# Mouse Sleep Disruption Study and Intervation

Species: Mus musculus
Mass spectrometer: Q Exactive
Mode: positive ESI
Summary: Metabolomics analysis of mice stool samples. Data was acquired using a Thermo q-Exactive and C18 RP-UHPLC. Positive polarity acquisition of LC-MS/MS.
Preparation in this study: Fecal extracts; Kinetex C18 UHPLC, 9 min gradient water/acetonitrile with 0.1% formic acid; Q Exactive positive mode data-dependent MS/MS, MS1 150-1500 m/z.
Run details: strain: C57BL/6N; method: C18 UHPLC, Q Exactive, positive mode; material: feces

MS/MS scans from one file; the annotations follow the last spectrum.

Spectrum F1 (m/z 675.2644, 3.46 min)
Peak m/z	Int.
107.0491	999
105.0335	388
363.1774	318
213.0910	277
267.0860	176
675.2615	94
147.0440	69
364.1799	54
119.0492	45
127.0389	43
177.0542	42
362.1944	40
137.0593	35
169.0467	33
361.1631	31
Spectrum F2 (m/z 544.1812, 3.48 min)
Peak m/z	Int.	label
121.0283	999	C7H5O2+
139.0388	207	C7H7O3+
265.0698	143	C13H13O6+
123.0439	111	C7H7O2+
85.0285	107	C4H5O2+
283.0806	107	C13H15O7+
223.0601	90	C11H11O5+
122.0316	65
103.0389	47	C4H7O3+
97.0284	46	C5H5O2+
231.0649	41	C13H11O4+
109.0284	40	C6H5O2+
81.0336	40	C5H5O+
189.0545	35
127.0388	33
213.0544	32
Spectrum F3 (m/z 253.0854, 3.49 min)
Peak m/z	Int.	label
253.0855	999	C16H13O3+ precursor
159.0441	695	C10H7O2+ (loss of C6H6O)
107.0491	477	C7H7O+
235.0753	412	C16H11O2+ (loss of H2O)
131.0491	272	C9H7O+
121.0284	178	C7H5O2+
147.0440	130	C9H7O2+
236.0784	82
207.0806	81	C15H11O+ (loss of CH2O2)
160.0475	77
115.0541	70	C9H7+
177.0544	68	C10H9O3+ (loss of C6H4)
123.0440	67	C7H7O2+
225.0909	57	C15H13O2+ (loss of CO)
137.0599	50	C8H9O2+
104.1070	45
235.1314	40
108.0525	35
197.0962	30	C14H13O+ (loss of C2O2)
91.0543	28
133.1009	28
81.0699	27
Spectrum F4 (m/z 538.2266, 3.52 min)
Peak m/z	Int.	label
105.0335	999	C7H5O+
85.0285	945	C4H5O2+
71.0494	630	C4H7O+
129.0545	446	C6H9O3+
267.0860	430	C13H15O6+
127.0389	107	C6H7O3+
91.0542	98	C7H7+
147.0651	74	C6H11O4+
117.0698	73	C9H9+
268.0891	71
249.0755	69	C13H13O5+
57.0340	68	C3H5O+
137.0599	68	C8H9O2+
147.0443	67	C9H7O2+
123.0441	64	C7H7O2+
447.3471	57
106.0367	53
83.0492	50	C5H7O+
107.0490	47	C7H7O+
189.1120	47	C9H17O4+
69.0338	45	C4H5O+
97.0283	43	C5H5O2+
Spectrum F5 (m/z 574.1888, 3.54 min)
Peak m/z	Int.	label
121.0284	999	C7H5O2+
117.0699	308	C9H9+
139.0389	262	C7H7O3+
265.0703	189	C13H13O6+
151.0390	179	C8H7O3+
283.0807	93	C13H15O7+
91.0543	77	C7H7+
81.0337	73	C5H5O+
97.0284	71	C5H5O2+
122.0317	69
109.0285	61	C6H5O2+
127.0389	51	C6H7O3+
105.0335	36
147.0441	34
115.0542	33
85.0285	32
Spectrum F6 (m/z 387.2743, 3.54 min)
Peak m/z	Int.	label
109.1012	999	C8H13+
67.0546	872	C5H7+
81.0700	795	C6H9+
229.1433	639	C12H21O4+
125.0960	631	C8H13O+
71.0858	615	C5H11+
277.2156	601	C18H29O2+
93.0699	575	C7H9+
97.1012	569	C7H13+
107.0855	551	C8H11+
95.0855	532	C7H11+
99.0804	528	C6H11O+
173.1174	517	C9H17O3+
83.0856	503	C6H11+
69.0702	428	C5H9+
121.1011	405	C9H13+
189.1120	391	C9H17O4+
369.2635	390	C21H37O5+ (loss of H2O)
55.0547	363	C4H7+
79.0544	347	C6H7+
149.1325	305	C11H17+
137.0596	290	C8H9O2+
Spectrum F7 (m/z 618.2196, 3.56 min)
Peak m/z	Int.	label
177.0546	999	C10H9O3+
159.0441	171	C10H7O2+
107.0491	119	C7H7O+
283.0959	108	C17H15O4+
145.0284	97	C9H5O2+
178.0579	95
339.1075	81	C16H19O8+
151.0391	38
Spectrum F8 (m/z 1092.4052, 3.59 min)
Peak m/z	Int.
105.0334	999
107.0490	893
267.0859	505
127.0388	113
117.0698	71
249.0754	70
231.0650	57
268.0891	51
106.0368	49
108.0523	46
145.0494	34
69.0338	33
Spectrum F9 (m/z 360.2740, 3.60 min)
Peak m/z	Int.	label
60.0448	999	C2H6NO+
130.1226	612	C7H16NO+
216.1595	405	C11H22NO3+
184.1332	384	C10H18NO2+
342.2641	261	C19H36NO4+ (loss of H2O)
95.0855	198	C7H11+
360.2787	178	C19H38NO5+ precursor
99.0804	157	C6H11O+
125.0960	156	C8H13O+
173.1173	150	C9H17O3+
142.1227	145	C8H16NO+
160.1333	143	C8H18NO2+
187.1328	139	C10H19O3+
81.0700	132	C6H9+
289.1796	124
105.0336	121	C7H5O+
107.0856	121	C8H11+
307.1892	113
97.1012	110	C7H13+
155.1065	110	C9H15O2+
166.1226	106	C10H16NO+
109.1012	98	C8H13+
Spectrum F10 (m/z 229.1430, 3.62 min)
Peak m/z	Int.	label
109.1011	999	C8H13+
67.0546	539	C5H7+
229.1433	429	C12H21O4+ precursor
173.1172	288	C9H17O3+ (loss of C3H4O)
155.1066	132	C9H15O2+ (loss of C3H6O2)
57.0340	124	C3H5O+
110.1044	92
119.0855	87	C9H11+
81.0700	59	C6H9+
83.0856	59	C6H11+
137.0960	57	C9H13O+ (loss of C3H8O3)
95.0855	55	C7H11+
91.0542	45	C7H7+
111.0804	43	C7H11O+
59.0496	37
71.0494	34
103.0389	33
174.1204	31
93.0699	31
Spectrum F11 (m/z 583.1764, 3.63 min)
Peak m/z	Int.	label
105.0335	999	C7H5O+
211.0577	623	C8H12NaO5+
179.0314	278	C7H8NaO4+
289.0675	262	C13H14NaO6+
583.1784	247	C28H32NaO12+ precursor
193.0470	198	C8H10NaO4+
107.0491	162	C7H7O+
127.0389	110	C6H7O3+
121.0284	73	C7H5O2+
147.0439	71	C9H7O2+
135.0424	69	C6H8NaO2+
106.0369	67
69.0338	64	C4H5O+
167.0703	62	C9H11O3+
551.1519	51	C27H28NaO11+ (loss of CH4O)
565.1675	48	C28H30NaO11+ (loss of H2O)
212.0613	47
289.0191	47	C10H9O10+
301.0703	45	C16H13O6+
413.1209	43
91.0542	36
149.0580	36
Spectrum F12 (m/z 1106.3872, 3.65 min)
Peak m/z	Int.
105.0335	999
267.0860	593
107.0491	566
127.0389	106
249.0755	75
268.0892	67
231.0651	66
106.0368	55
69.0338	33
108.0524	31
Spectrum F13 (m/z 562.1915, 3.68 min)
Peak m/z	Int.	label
121.0283	999	C7H5O2+
107.0491	473	C7H7O+
283.0806	287	C13H15O7+
139.0388	223	C7H7O3+
127.0388	193	C6H7O3+
227.0703	167	C14H11O3+
69.0338	76	C4H5O+
122.0316	68
151.0389	54	C8H7O3+
284.0839	38
265.0702	36
Spectrum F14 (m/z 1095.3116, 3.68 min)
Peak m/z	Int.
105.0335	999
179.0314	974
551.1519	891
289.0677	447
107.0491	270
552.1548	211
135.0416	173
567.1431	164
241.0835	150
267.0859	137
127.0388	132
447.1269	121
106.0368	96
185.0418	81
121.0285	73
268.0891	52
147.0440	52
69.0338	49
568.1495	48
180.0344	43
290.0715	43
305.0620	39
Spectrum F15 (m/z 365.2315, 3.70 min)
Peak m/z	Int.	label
273.1844	999	C18H25O2+ (loss of C3H8O3)
293.2104	766	C18H29O3+ (loss of C3H4O2)
135.1168	659	C10H15+
93.0699	576	C7H9+
107.0855	531	C8H11+
365.2333	515	C21H33O5+ precursor
67.0546	500	C5H7+
81.0700	464	C6H9+
95.0855	464	C7H11+
119.0855	421	C9H11+
255.1555	411
91.0542	400	C7H7+
79.0544	399	C6H7+
145.1011	379	C11H13+
111.0804	365	C7H11O+
109.1012	361	C8H13+
133.1011	359	C10H13+
131.0855	339	C10H11+
161.0962	336	C11H13O+
121.1011	324	C9H13+
149.0960	285	C10H13O+
291.1953	284	C18H27O3+ (loss of C3H6O2)
Spectrum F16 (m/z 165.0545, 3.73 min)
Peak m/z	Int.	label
147.0439	999	C9H7O2+ (loss of H2O)
119.0491	193	C8H7O+ (loss of CH2O2)
148.0473	114
91.0542	36
Spectrum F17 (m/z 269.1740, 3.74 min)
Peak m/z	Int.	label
81.0701	999	C6H9+
93.0699	918	C7H9+
67.0546	785	C5H7+
149.1326	771	C11H17+
269.1743	694	C15H25O4+ precursor
105.0335	551	C7H5O+
106.0368	549
107.0855	457	C8H11+
159.1169	453	C12H15+
95.0856	337	C7H11+
121.1012	310	C9H13+
79.0545	298	C6H7+
83.0857	284	C6H11+
69.0702	262	C5H9+
57.0340	262	C3H5O+
177.1273	226	C12H17O+ (loss of C3H8O3)
97.0648	217	C6H9O+
107.0491	200	C7H7O+
135.1167	199	C10H15+
91.0542	198	C7H7+
195.1381	195	C12H19O2+ (loss of C3H6O2)
123.0440	170	C7H7O2+
Spectrum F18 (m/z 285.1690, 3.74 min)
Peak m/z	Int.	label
193.1223	999	C12H17O2+ (loss of C3H8O3)
81.0337	799	C5H5O+
285.1690	667	C15H25O5+ precursor
211.1328	567	C12H19O3+ (loss of C3H6O2)
83.0856	385	C6H11+
95.0491	323	C6H7O+
175.1117	295	C12H15O+
157.1012	232	C12H13+
85.0285	222	C4H5O2+
147.1168	217	C11H15+
111.0804	185	C7H11O+
267.1588	185	C15H23O4+ (loss of H2O)
119.0855	168	C9H11+
91.0542	148	C7H7+
194.1256	142
81.0700	135	C6H9+
57.0340	126	C3H5O+
105.0699	112	C8H9+
133.1011	108	C10H13+
121.1011	105	C9H13+
131.0855	100	C10H11+
79.0544	95	C6H7+
Spectrum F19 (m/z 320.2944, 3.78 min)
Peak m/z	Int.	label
320.2944	999	C21H38NO+ precursor
91.0542	470	C7H7+
228.2321	250	C14H30NO+ (loss of C7H8)
58.0656	157	C3H8N+
229.2355	38
92.0575	33
177.0546	15
Spectrum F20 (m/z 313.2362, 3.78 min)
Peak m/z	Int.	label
277.2156	999	C18H29O2+ (loss of 2 H2O)
81.0700	835	C6H9+
67.0546	743	C5H7+
109.1011	701	C8H13+
95.0855	642	C7H11+
93.0699	618	C7H9+
295.2258	507	C18H31O3+ (loss of H2O)
107.0855	498	C8H11+
121.1011	497	C9H13+
83.0856	482	C6H11+
147.1167	456	C11H15+
139.1116	433	C9H15O+
69.0702	422	C5H9+
149.1325	401	C11H17+
111.0804	392	C7H11O+
97.1011	390	C7H13+
135.1167	389	C10H15+
125.0960	381	C8H13O+
173.1175	377	C9H17O3+
133.1011	357	C10H13+
99.0804	340	C6H11O+
71.0858	337	C5H11+
Spectrum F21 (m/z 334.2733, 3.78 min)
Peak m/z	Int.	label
334.2735	999	C21H36NO2+ precursor
91.0542	545	C7H7+
242.2113	259	C14H28NO2+ (loss of C7H8)
58.0656	185	C3H8N+
95.0855	62	C7H11+
81.0700	53	C6H9+
279.2310	50	C18H31O2+ (loss of C3H5N)
243.2140	42
109.1011	39	C8H13+
137.0597	38	C8H9O2+
67.0546	36	C5H7+
92.0575	33
167.0703	28
121.1011	24	C9H13+
123.1168	23	C9H15+
135.1168	18
261.2207	18
93.0698	18
69.0702	17
107.0854	17
133.1009	16
Spectrum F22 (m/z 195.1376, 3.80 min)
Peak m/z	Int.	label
81.0700	999	C6H9+
93.0699	635	C7H9+
67.0545	603	C5H7+
135.1167	369	C10H15+ (loss of C2H4O2)
177.0546	362
133.1011	349	C10H13+ (loss of C2H6O2)
149.1325	325	C11H17+ (loss of CH2O2)
195.1378	316	C12H19O2+ precursor
95.0855	313	C7H11+
107.0855	310	C8H11+ (loss of C4H8O2)
79.0544	282	C6H7+
91.0542	275	C7H7+
159.1168	247	C12H15+ (loss of 2 H2O)
145.0284	229
69.0702	182	C5H9+
83.0856	164	C6H11+
131.0855	158	C10H11+ (loss of C2H8O2)
177.1272	158	C12H17O+ (loss of H2O)
117.0698	150	C9H9+ (loss of C3H10O2)
121.1011	134	C9H13+ (loss of C3H6O2)
97.0648	128	C6H9O+ (loss of C6H10O)
55.0547	106	C4H7+
Spectrum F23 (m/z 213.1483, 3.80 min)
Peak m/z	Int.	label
81.0700	999	C6H9+
93.0698	645	C7H9+
67.0545	636	C5H7+
149.1324	517	C11H17+ (loss of CH2O2 + H2O)
107.0854	346	C8H11+
95.0855	282	C7H11+
135.1167	268	C10H15+ (loss of C2H6O3)
83.0856	265	C6H11+
133.1010	252	C10H13+ (loss of C2H8O3)
159.1168	251	C12H15+ (loss of 3 H2O)
79.0544	239	C6H7+
121.1011	227	C9H13+ (loss of C3H8O3)
69.0701	211	C5H9+
91.0542	172	C7H7+
97.0647	145	C6H9O+
131.0855	137	C10H11+ (loss of C2H10O3)
195.1378	130	C12H19O2+ (loss of H2O)
117.0697	127	C9H9+ (loss of C3H12O3)
111.0803	116	C7H11O+
177.1273	108	C12H17O+ (loss of 2 H2O)
55.0547	81	C4H7+
123.1167	75	C9H15+ (loss of C3H6O3)
Spectrum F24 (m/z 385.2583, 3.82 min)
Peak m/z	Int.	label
109.1012	999	C8H13+
293.2104	755	C18H29O3+ (loss of C3H8O3)
229.1434	651	C12H21O4+
67.0546	579	C5H7+
173.1173	565	C9H17O3+
155.1066	497	C9H15O2+
71.0858	488	C5H11+
99.0804	415	C6H11O+
139.1117	378	C9H15O+
95.0855	362	C7H11+
97.1012	325	C7H13+
81.0700	301	C6H9+
83.0856	290	C6H11+
93.0699	286	C7H9+
125.0961	260	C8H13O+
385.2587	252	C21H37O6+ precursor
193.1223	213	C12H17O2+
275.2001	212	C18H27O2+
157.1223	211	C9H17O2+
69.0702	210	C5H9+
55.0547	206	C4H7+
119.0855	189	C9H11+
Spectrum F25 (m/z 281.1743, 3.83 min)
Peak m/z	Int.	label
79.0544	999	C6H7+
93.0699	995	C7H9+
147.1167	740	C11H15+
67.0546	645	C5H7+
81.0700	587	C6H9+
91.0542	583	C7H7+
105.0698	548	C8H9+
281.1740	543	C16H25O4+ precursor
171.1168	507	C13H15+
95.0855	482	C7H11+
119.0854	433	C9H11+
83.0492	317	C5H7O+
129.0697	294	C10H9+
95.0491	288	C6H7O+
107.0854	278	C8H11+
161.1325	254	C12H17+
57.0340	251	C3H5O+
133.1011	239	C10H13+
69.0702	189	C5H9+
145.1011	182	C11H13+
55.0547	174	C4H7+
207.1379	161	C13H19O2+ (loss of C3H6O2)

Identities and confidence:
F1 (675.2644): Not annotated.
F2 (544.1812): Ion C27H30NO11+, likely [M+NH4]+ of C27H26O11; structure open.
F3 (253.0854): Ion C16H13O3+, likely [M+H]+ of C16H12O3; structure open. Confidence 0.94.
Possible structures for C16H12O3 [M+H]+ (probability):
3-[(4-hydroxyphenyl)methylidene]chromen-4-one, O=C1C(=Cc2ccc(O)cc2)COc2ccccc21 (10%)
other (90%)
F4 (538.2266): Ion C26H36NO11+, likely [M+NH4]+ of C26H32O11; structure open. Confidence 0.97.
F5 (574.1888): Ion C28H32NO12+, likely [M+NH4]+ of C28H28O12; structure open. Confidence 0.94.
F6 (387.2743): Ion C21H39O6+, likely [M+H]+ of C21H38O6; structure open. Confidence 0.75.
F7 (618.2196): Ion C30H36NO13+, likely [M+NH4]+ of C30H32O13; structure open. Confidence 0.96.
F8 (1092.4052): Not annotated.
F9 (360.2740): Ion C19H38NO5+, likely [M+H]+ of C19H37NO5; structure open. Confidence 0.85.
F10 (229.1430): Ion C12H21O4+, likely [M+H]+ of C12H20O4; structure open.
F11 (583.1764): Ion C28H32NaO12+, likely [M+Na]+ of C28H32O12; structure open.
F12 (1106.3872): Not annotated.
F13 (562.1915): Ion C27H32NO12+, likely [M+NH4]+ of C27H28O12; structure open. Confidence 0.93.
F14 (1095.3116): Not annotated.
F15 (365.2315): Ion formula C21H33O5+; adduct and structure open.
F16 (165.0545): Ion formula C9H9O3+; adduct and structure open.
F17 (269.1740): Ion formula C15H25O4+; adduct and structure open. Confidence 1.00.
F18 (285.1690): Ion formula C15H25O5+; adduct and structure open.
F19 (320.2944): Ion C21H38NO+, likely [M]+ of C21H38NO; structure open. Confidence 0.95.
Possible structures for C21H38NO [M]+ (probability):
benzyl-(12-hydroxydodecyl)-dimethylazanium, C[N+](C)(CCCCCCCCCCCCO)Cc1ccccc1 (48%)
benzyl-(2-hydroxydodecyl)-dimethylazanium, CCCCCCCCCCC(O)C[N+](C)(C)Cc1ccccc1 (12%)
benzyl-(11-hydroxydodecyl)-dimethylazanium, CC(O)CCCCCCCCCC[N+](C)(C)Cc1ccccc1 (10%)
other (30%)
F20 (313.2362): Ion formula C18H33O4+; adduct and structure open.
F21 (334.2733): Ion C21H36NO2+, likely [M]+ of C21H36NO2; structure open.
Possible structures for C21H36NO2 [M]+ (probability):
C[N+](C)(CCCCCCCCCCCC(=O)O)Cc1ccccc1 (in silico) (22%)
other (78%)
F22 (195.1376): Ion formula C12H19O2+; adduct and structure open. Co-elutes with F17, which gives this ion as a fragment: possibly formed in the source.
F23 (213.1483): Ion formula C12H21O3+; adduct and structure open. Confidence 1.00.
F24 (385.2583): Ion formula C21H37O6+; adduct and structure open.
F25 (281.1743): Ion formula C16H25O4+; adduct and structure open.
